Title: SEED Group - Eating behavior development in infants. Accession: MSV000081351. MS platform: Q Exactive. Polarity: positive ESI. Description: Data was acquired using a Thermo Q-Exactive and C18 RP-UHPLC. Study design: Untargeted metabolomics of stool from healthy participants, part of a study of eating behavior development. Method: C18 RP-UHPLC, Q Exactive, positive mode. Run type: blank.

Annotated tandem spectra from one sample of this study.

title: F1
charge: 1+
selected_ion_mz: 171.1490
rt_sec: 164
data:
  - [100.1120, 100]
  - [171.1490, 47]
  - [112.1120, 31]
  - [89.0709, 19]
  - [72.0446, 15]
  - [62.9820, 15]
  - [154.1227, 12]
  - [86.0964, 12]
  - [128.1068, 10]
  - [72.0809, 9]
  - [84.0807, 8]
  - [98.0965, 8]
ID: Ion C9H19N2O+, likely [M+H]+ of C9H18N2O; structure open.
Peaks: m/z 72.0446 C3H6NO+ (C6H13N lost) | m/z 72.0809 C4H10N+ (C5H9NO lost) | m/z 84.0807 C5H10N+ (C4H9NO lost) | m/z 86.0964 C5H12N+ (C4H7NO lost) | m/z 89.0709 C3H9N2O+ (C6H10 lost) | m/z 98.0965 C6H12N+ (C3H7NO lost) | m/z 100.1120 C6H14N+ (C3H5NO lost) | m/z 112.1120 C7H14N+ (C2H5NO lost) | m/z 128.1068 C7H14NO+ (C2H5N lost) | m/z 154.1227 C9H16NO+ (NH3 lost) | m/z 171.1490 C9H19N2O+ (precursor)

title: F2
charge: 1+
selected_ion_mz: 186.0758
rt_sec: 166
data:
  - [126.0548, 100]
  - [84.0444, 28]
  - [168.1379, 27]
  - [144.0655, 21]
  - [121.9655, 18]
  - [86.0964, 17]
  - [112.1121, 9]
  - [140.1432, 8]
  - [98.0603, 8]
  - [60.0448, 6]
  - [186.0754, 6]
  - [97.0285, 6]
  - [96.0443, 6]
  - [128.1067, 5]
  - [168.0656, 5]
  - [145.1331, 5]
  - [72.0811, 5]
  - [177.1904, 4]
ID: The ion is C8H12NO4+.
Peaks: m/z 60.0448 C2H6NO+ (C6H6O3 lost) | m/z 72.0811 C4H10N+ (C4H2O4 lost) | m/z 84.0444 C4H6NO+ (C4H6O3 lost) | m/z 86.0964 C5H12N+ (C3O4 lost) | m/z 96.0443 C5H6NO+ (C3H6O3 lost) | m/z 97.0285 C5H5O2+ (C3H7NO2 lost) | m/z 98.0603 C5H8NO+ (C3H4O3 lost) | m/z 126.0548 C6H8NO2+ (C2H4O2 lost) | m/z 144.0655 C6H10NO3+ (C2H2O lost) | m/z 168.0656 C8H10NO3+ (H2O lost) | m/z 186.0754 C8H12NO4+ (precursor)

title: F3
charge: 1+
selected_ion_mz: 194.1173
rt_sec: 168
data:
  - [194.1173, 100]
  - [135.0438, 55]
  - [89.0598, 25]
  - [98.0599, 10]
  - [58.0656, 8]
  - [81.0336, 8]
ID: Ion C11H16NO2+, likely [M+H]+ of C11H15NO2; structure open.
Candidates for C11H15NO2 [M+H]+, with the chance of each: 0.08 1,3-Benzodioxolylbutanamine, CCC(N)Cc1ccc2c(c1)OCO2 | 0.04 CNC(C)Cc1cccc(C(=O)O)c1 (in silico) | 0.88 other
Peaks: m/z 58.0656 C3H8N+ (C8H8O2 lost) | m/z 81.0336 C5H5O+ (C6H11NO lost) | m/z 98.0599 C5H8NO+ (C6H8O lost) | m/z 135.0438 C8H7O2+ (C3H9N lost) | m/z 194.1173 C11H16NO2+ (precursor)

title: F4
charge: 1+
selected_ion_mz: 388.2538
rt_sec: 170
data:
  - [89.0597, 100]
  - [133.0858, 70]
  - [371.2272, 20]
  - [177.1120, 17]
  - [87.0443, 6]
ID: Best structure, with high confidence: Octaethylene glycol, OCCOCCOCCOCCOCCOCCOCCOCCO (C16H34O9, [M+NH4]+). Class: Organooxygen compounds.
Candidates for C16H34O9 [M+NH4]+, with the chance of each: 0.90 Octaethylene glycol, OCCOCCOCCOCCOCCOCCOCCOCCO | 0.10 other
Peaks: m/z 87.0443 C4H7O2+ | m/z 89.0597 C4H9O2+ | m/z 133.0858 C6H13O3+ | m/z 177.1120 C8H17O4+ | m/z 371.2272 C16H35O9+ (NH3 lost)

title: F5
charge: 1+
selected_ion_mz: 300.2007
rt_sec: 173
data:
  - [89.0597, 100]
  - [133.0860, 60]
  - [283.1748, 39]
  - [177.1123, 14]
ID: Best structure, with high confidence: Hexaethylene glycol, OCCOCCOCCOCCOCCOCCO (C12H26O7, [M+NH4]+). Class: Organooxygen compounds.
Candidates for C12H26O7 [M+NH4]+, with the chance of each: 0.95 Hexaethylene glycol, OCCOCCOCCOCCOCCOCCO | 0.05 other
Peaks: m/z 89.0597 C4H9O2+ | m/z 133.0860 C6H13O3+ (C6H17NO4 lost) | m/z 283.1748 C12H27O7+ (NH3 lost)
